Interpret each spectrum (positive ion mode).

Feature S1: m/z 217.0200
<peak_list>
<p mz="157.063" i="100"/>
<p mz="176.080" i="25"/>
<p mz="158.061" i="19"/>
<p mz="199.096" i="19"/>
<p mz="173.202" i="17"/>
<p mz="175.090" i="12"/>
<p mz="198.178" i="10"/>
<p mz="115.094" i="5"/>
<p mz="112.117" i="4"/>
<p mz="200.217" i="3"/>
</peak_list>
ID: Not annotated. Retention 4833 s.

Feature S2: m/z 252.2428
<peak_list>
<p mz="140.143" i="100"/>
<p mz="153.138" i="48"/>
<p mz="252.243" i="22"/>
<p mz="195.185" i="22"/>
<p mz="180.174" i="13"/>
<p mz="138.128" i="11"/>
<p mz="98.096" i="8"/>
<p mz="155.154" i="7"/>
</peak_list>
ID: Ion C15H30N3+, likely [M+H]+ of C15H29N3; structure open. Retention 4838 s.
Annotated peaks: 98.096: C6H12N+ (loss of C9H18N2) | 138.128: C9H16N+ (loss of C6H14N2) | 140.143: C9H18N+ (loss of C6H12N2) | 153.138: C9H17N2+ (loss of C6H13N) | 155.154: C9H19N2+ (loss of C6H11N) | 180.174: C12H22N+ (loss of C3H8N2) | 195.185: C12H23N2+ (loss of C3H7N) | 252.243: C15H30N3+ (precursor)

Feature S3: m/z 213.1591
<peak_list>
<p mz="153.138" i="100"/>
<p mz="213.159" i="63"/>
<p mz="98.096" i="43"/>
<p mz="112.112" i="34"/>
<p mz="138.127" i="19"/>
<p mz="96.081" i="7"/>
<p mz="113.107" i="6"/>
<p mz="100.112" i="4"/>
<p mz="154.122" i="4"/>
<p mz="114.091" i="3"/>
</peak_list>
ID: Ion formula C11H21N2O2+; adduct and structure open. Retention 4765 s.
Annotated peaks: 96.081: C6H10N+ (loss of C5H11NO2) | 98.096: C6H12N+ (loss of C5H9NO2) | 112.112: C7H14N+ (loss of C4H7NO2) | 113.107: C6H13N2+ (loss of C5H8O2) | 138.127: C9H16N+ (loss of C2H5NO2) | 153.138: C9H17N2+ (loss of C2H4O2) | 213.159: C11H21N2O2+ (precursor)

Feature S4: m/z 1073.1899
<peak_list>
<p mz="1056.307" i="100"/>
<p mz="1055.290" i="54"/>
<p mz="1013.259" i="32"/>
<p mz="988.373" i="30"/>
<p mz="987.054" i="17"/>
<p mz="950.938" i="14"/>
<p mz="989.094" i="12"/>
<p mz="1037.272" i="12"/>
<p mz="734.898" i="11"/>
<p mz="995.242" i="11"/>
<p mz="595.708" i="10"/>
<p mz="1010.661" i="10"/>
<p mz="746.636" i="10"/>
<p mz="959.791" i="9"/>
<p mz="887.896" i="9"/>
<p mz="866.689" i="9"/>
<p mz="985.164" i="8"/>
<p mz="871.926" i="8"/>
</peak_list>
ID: No confident match or formula. Retention 4684 s.

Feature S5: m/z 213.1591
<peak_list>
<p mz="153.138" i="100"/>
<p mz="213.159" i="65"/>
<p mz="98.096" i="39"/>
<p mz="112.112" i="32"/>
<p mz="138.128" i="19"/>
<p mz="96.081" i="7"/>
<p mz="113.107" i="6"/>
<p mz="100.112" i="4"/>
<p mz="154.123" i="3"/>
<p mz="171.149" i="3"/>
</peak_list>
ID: Ion formula C11H21N2O2+; adduct and structure open. Retention 4700 s.
Annotated peaks: 96.081: C6H10N+ (loss of C5H11NO2) | 98.096: C6H12N+ (loss of C5H9NO2) | 112.112: C7H14N+ (loss of C4H7NO2) | 113.107: C6H13N2+ (loss of C5H8O2) | 138.128: C9H16N+ (loss of C2H5NO2) | 153.138: C9H17N2+ (loss of C2H4O2) | 213.159: C11H21N2O2+ (precursor)

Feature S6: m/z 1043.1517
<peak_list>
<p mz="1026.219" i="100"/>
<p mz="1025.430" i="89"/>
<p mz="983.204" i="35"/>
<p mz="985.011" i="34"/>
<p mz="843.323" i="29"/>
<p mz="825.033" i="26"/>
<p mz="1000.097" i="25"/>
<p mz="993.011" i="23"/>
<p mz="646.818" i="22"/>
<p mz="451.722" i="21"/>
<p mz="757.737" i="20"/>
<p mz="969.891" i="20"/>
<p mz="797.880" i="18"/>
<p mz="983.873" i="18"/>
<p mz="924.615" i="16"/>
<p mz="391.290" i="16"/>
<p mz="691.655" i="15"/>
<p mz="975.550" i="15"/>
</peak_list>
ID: Not annotated. Retention 4727 s.

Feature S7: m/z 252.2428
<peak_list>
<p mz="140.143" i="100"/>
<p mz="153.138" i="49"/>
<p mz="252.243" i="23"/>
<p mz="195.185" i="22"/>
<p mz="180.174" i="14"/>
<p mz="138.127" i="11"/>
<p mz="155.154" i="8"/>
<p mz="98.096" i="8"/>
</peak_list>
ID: Ion C15H30N3+, likely [M+H]+ of C15H29N3; structure open. Retention 4707 s.
Annotated peaks: 98.096: C6H12N+ (loss of C9H18N2) | 138.127: C9H16N+ (loss of C6H14N2) | 140.143: C9H18N+ (loss of C6H12N2) | 153.138: C9H17N2+ (loss of C6H13N) | 155.154: C9H19N2+ (loss of C6H11N) | 180.174: C12H22N+ (loss of C3H8N2) | 195.185: C12H23N2+ (loss of C3H7N) | 252.243: C15H30N3+ (precursor)

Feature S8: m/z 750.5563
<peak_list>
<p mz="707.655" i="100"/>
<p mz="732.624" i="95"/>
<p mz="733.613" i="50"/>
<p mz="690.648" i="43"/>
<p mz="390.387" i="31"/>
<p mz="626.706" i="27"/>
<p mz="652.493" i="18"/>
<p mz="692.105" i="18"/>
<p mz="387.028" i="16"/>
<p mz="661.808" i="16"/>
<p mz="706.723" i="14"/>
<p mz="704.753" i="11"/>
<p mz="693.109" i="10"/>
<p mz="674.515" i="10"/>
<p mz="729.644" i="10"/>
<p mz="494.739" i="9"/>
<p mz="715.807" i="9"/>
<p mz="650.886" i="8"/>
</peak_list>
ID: No annotation. Retention 4776 s.

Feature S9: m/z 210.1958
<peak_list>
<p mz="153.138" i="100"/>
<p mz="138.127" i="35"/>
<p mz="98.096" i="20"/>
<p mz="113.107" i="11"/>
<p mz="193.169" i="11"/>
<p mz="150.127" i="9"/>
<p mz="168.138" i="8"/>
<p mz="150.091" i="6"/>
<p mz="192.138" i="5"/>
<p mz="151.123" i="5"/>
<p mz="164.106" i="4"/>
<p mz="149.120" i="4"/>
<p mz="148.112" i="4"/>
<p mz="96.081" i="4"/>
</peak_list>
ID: Ion C12H24N3+, likely [M+H]+ of C12H23N3; structure open. Retention 4698 s.
Annotated peaks: 98.096: C6H12N+ (loss of C6H12N2) | 113.107: C6H13N2+ (loss of C6H11N) | 138.127: C9H16N+ (loss of C3H8N2) | 150.127: C10H16N+ (loss of C2H8N2) | 151.123: C9H15N2+ (loss of C3H9N) | 153.138: C9H17N2+ (loss of C3H7N) | 193.169: C12H21N2+ (loss of NH3)

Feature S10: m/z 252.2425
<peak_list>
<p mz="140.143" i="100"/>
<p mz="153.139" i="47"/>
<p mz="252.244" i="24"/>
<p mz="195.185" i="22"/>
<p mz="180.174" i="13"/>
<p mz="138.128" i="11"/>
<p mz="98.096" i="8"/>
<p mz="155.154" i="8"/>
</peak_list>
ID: Ion C15H30N3+, likely [M+H]+ of C15H29N3; structure open. Retention 4642 s.
Annotated peaks: 98.096: C6H12N+ (loss of C9H18N2) | 138.128: C9H16N+ (loss of C6H14N2) | 140.143: C9H18N+ (loss of C6H12N2) | 153.139: C9H17N2+ (loss of C6H13N) | 155.154: C9H19N2+ (loss of C6H11N) | 180.174: C12H22N+ (loss of C3H8N2) | 195.185: C12H23N2+ (loss of C3H7N) | 252.244: C15H30N3+ (precursor)

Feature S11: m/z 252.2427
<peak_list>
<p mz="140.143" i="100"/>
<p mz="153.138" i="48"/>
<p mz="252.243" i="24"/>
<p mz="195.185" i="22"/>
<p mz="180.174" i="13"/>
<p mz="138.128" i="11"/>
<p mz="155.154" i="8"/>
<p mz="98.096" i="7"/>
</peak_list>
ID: Ion C15H30N3+, likely [M+H]+ of C15H29N3; structure open. Retention 4772 s.
Annotated peaks: 98.096: C6H12N+ (loss of C9H18N2) | 138.128: C9H16N+ (loss of C6H14N2) | 140.143: C9H18N+ (loss of C6H12N2) | 153.138: C9H17N2+ (loss of C6H13N) | 155.154: C9H19N2+ (loss of C6H11N) | 180.174: C12H22N+ (loss of C3H8N2) | 195.185: C12H23N2+ (loss of C3H7N) | 252.243: C15H30N3+ (precursor)

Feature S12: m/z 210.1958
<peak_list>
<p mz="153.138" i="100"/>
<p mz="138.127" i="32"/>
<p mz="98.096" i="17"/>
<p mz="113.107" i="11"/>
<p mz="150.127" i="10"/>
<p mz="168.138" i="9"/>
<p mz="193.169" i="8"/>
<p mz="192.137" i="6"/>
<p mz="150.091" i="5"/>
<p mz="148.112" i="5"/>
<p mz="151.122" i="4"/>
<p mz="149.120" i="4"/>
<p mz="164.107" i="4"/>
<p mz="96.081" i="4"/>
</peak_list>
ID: Ion C12H24N3+, likely [M+H]+ of C12H23N3; structure open. Retention 4763 s.
Annotated peaks: 98.096: C6H12N+ (loss of C6H12N2) | 113.107: C6H13N2+ (loss of C6H11N) | 138.127: C9H16N+ (loss of C3H8N2) | 150.127: C10H16N+ (loss of C2H8N2) | 151.122: C9H15N2+ (loss of C3H9N) | 153.138: C9H17N2+ (loss of C3H7N) | 193.169: C12H21N2+ (loss of NH3)

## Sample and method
Organism: Homo sapiens
MS platform: LTQ Orbitrap Velos
Preparation in this study: MPLEx chloroform/methanol extraction; lipid (organic) phase analysed by LC-MS/MS on LTQ Orbitrap Velos, positive mode, HSS T3 column.
Treatment: icMERS-CoV infection
Material: primary human airway epithelial cells
Time: 0 h
Extract: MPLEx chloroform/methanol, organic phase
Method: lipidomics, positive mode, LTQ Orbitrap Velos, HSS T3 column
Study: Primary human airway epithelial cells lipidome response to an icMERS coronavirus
